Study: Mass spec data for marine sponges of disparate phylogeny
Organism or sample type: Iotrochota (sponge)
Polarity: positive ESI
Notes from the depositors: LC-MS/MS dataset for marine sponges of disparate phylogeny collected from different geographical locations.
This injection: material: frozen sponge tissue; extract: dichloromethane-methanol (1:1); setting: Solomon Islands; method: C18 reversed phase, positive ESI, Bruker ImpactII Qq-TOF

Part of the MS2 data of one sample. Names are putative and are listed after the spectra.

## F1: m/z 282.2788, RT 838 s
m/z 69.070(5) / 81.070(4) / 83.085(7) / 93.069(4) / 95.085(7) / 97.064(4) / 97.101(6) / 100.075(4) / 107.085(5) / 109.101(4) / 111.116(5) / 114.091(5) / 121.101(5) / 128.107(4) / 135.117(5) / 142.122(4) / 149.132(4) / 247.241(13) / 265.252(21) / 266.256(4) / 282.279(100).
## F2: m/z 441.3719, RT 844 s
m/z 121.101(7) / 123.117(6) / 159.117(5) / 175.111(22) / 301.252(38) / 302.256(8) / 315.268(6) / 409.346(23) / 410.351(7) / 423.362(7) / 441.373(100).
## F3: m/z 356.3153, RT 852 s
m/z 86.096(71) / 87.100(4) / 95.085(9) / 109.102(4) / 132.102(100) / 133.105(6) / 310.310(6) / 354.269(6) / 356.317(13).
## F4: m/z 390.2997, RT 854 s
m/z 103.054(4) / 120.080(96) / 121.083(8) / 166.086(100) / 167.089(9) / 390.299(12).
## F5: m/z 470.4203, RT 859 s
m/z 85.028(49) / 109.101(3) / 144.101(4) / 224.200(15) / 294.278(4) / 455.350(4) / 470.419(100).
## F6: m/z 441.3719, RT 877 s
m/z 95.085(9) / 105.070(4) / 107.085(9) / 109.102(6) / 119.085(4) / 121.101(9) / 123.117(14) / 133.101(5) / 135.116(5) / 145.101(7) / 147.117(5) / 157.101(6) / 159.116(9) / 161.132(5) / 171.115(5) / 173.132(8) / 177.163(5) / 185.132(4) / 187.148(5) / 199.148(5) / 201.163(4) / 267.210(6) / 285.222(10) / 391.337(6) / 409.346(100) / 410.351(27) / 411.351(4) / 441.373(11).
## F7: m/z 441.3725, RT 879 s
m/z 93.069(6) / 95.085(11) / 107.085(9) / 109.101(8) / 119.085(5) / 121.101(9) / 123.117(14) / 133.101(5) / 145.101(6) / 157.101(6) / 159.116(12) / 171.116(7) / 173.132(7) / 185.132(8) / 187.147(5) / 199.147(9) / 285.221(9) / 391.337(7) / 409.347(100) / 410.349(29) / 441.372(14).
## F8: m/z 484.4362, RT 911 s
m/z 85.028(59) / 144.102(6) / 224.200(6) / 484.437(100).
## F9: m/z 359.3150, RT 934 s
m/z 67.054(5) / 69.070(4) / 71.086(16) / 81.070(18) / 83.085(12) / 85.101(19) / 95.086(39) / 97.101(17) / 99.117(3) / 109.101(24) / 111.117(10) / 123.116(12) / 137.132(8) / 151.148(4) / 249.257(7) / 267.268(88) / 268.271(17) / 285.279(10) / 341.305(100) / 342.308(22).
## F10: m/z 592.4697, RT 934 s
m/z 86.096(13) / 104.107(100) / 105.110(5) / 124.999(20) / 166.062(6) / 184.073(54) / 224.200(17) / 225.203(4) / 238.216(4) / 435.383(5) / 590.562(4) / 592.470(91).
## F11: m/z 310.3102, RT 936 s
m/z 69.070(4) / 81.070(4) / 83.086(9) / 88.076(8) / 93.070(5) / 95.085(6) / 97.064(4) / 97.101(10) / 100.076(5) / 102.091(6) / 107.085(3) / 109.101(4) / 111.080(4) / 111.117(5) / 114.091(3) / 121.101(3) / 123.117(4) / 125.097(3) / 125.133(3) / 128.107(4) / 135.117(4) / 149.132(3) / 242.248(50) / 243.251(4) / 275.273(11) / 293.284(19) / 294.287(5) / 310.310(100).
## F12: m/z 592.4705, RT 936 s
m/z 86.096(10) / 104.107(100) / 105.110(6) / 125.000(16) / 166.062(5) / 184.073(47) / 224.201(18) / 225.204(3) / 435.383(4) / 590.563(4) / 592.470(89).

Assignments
F1 (282.2788): Tentative: FA 18:1 amide (C18H35NO, [M+H]+). Class: fatty acid amide.
Annotated peaks: 69.070: C5H9+; 81.070: C6H9+; 83.085: C6H11+ (loss of C12H25NO); 93.069: C7H9+ (loss of C11H27NO); 95.085: C7H11+ (loss of C11H25NO); 97.064: C6H9O+ (loss of C12H27N); 97.101: C7H13+ (loss of C11H23NO); 100.075: C5H10NO+ (loss of C13H26); 107.085: C8H11+ (loss of C10H25NO); 109.101: C8H13+ (loss of C10H23NO); 111.116: C8H15+ (loss of C10H21NO); 114.091: C6H12NO+ (loss of C12H24); 121.101: C9H13+ (loss of C9H23NO); 128.107: C7H14NO+ (loss of C11H22); 135.117: C10H15+ (loss of C8H21NO); 142.122: C8H16NO+ (loss of C10H20); 149.132: C11H17+ (loss of C7H19NO); 247.241: C18H31+ (loss of H2O + NH3); 265.252: C18H33O+ (loss of NH3); 282.279: C18H36NO+ (precursor)
F2 (441.3719): Composition C30H49O2+; not identified further.
Annotated peaks: 121.101: C9H13+; 123.117: C9H15+; 159.117: C12H15+; 175.111: C12H15O+; 301.252: C21H33O+ (loss of C9H16O); 315.268: C22H35O+ (loss of C8H14O); 409.346: C29H45O+ (loss of CH4O); 423.362: C30H47O+ (loss of H2O); 441.373: C30H49O2+ (precursor)
F3 (356.3153): Level 2: C21H41NO3 | [M+H]+ | CCCCCCCCCCCCCCC(=O)NC(CC(C)C)C(=O)O Chain, branch and double-bond positions are not determined.
Annotated peaks: 86.096: C5H12N+; 95.085: C7H11+; 109.102: C8H13+; 132.102: C6H14NO2+; 356.317: C21H42NO3+ (precursor)
F4 (390.2997): Phe-C15:0, C24H39NO3, [M+H]+, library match (level 2). SMILES CCCCCCCCCCCCCCC(=O)NC(Cc1ccccc1)C(=O)O The spectrum does not place double bonds or branches.
Annotated peaks: 103.054: C8H7+; 120.080: C8H10N+; 166.086: C9H12NO2+; 390.299: C24H40NO3+ (precursor)
F5 (470.4203): Composition C28H56NO4+; not identified further. Class: Fatty Acyls.
Annotated peaks: 85.028: C4H5O2+; 109.101: C8H13+; 144.101: C7H14NO2+; 224.200: C14H26NO+; 294.278: C19H36NO+ (loss of C9H20O3); 470.419: C28H56NO4+ (precursor)
F6 (441.3719): Composition C30H49O2+; not identified further.
Annotated peaks: 95.085: C7H11+; 107.085: C8H11+; 109.102: C8H13+; 119.085: C9H11+; 121.101: C9H13+; 123.117: C9H15+; 133.101: C10H13+; 135.116: C10H15+; 145.101: C11H13+; 147.117: C11H15+; 157.101: C12H13+; 159.116: C12H15+; 161.132: C12H17+; 173.132: C13H17+; 177.163: C13H21+; 185.132: C14H17+; 187.148: C14H19+; 199.148: C15H19+; 201.163: C15H21+; 267.210: C20H27+ (loss of C10H22O2); 285.222: C20H29O+ (loss of C10H20O); 391.337: C29H43+ (loss of CH6O2); 409.346: C29H45O+ (loss of CH4O); 441.373: C30H49O2+ (precursor)
F7 (441.3725): Composition C30H49O2+; not identified further.
Annotated peaks: 93.069: C7H9+; 95.085: C7H11+; 107.085: C8H11+; 109.101: C8H13+; 119.085: C9H11+; 121.101: C9H13+; 123.117: C9H15+; 133.101: C10H13+; 145.101: C11H13+; 157.101: C12H13+; 159.116: C12H15+; 171.116: C13H15+; 173.132: C13H17+; 185.132: C14H17+; 187.147: C14H19+; 199.147: C15H19+; 285.221: C20H29O+ (loss of C10H20O); 391.337: C29H43+ (loss of CH6O2); 409.347: C29H45O+ (loss of CH4O); 441.372: C30H49O2+ (precursor)
F8 (484.4362): Composition C29H58NO4+; not identified further.
Annotated peaks: 85.028: C4H5O2+; 144.102: C7H14NO2+; 224.200: C14H26NO+; 484.437: C29H58NO4+ (precursor)
F9 (359.3150): C21H42O4, [M+H]+: MG 18:0 or an isomer (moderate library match). The spectrum gives chain length, not branching or attachment site. Class: monoacylglycerol.
Annotated peaks: 67.054: C5H7+; 69.070: C5H9+; 71.086: C5H11+; 81.070: C6H9+; 83.085: C6H11+; 85.101: C6H13+; 95.086: C7H11+; 97.101: C7H13+; 99.117: C7H15+; 109.101: C8H13+; 111.117: C8H15+; 123.116: C9H15+; 137.132: C10H17+; 151.148: C11H19+; 249.257: C18H33+ (loss of C3H10O4); 267.268: C18H35O+ (loss of C3H8O3); 285.279: C18H37O2+ (loss of C3H6O2); 341.305: C21H41O3+ (loss of H2O)
F10 (592.4697): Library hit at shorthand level: LPC O-24:1 | C32H66NO6P | [M+H]+. Double-bond position and branching are not determined.
Annotated peaks: 86.096: C5H12N+; 104.107: C5H14NO+; 124.999: C2H6O4P+; 166.062: C5H13NO3P+; 184.073: C5H15NO4P+; 592.470: C32H67NO6P+ (precursor)
F11 (310.3102): Ion formula probably C20H40NO+.
Annotated peaks: 69.070: C5H9+; 81.070: C6H9+; 83.086: C6H11+; 88.076: C4H10NO+; 93.070: C7H9+; 95.085: C7H11+; 97.064: C6H9O+; 97.101: C7H13+; 100.076: C5H10NO+; 102.091: C5H12NO+; 107.085: C8H11+; 109.101: C8H13+; 111.080: C7H11O+ (loss of C13H29N); 111.117: C8H15+ (loss of C12H25NO); 114.091: C6H12NO+ (loss of C14H28); 121.101: C9H13+ (loss of C11H27NO); 123.117: C9H15+ (loss of C11H25NO); 125.097: C8H13O+ (loss of C12H27N); 125.133: C9H17+ (loss of C11H23NO); 128.107: C7H14NO+ (loss of C13H26); 135.117: C10H15+ (loss of C10H25NO); 149.132: C11H17+ (loss of C9H23NO); 242.248: C15H32NO+ (loss of C5H8); 275.273: C20H35+ (loss of H2O + NH3); 293.284: C20H37O+ (loss of NH3); 310.310: C20H40NO+ (precursor)
F12 (592.4705): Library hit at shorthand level: LPC O-24:1 | C32H66NO6P | [M+H]+. Class: ether lysophosphatidylcholine.
Annotated peaks: 86.096: C5H12N+; 104.107: C5H14NO+; 125.000: C2H6O4P+; 166.062: C5H13NO3P+; 184.073: C5H15NO4P+; 592.470: C32H67NO6P+ (precursor)
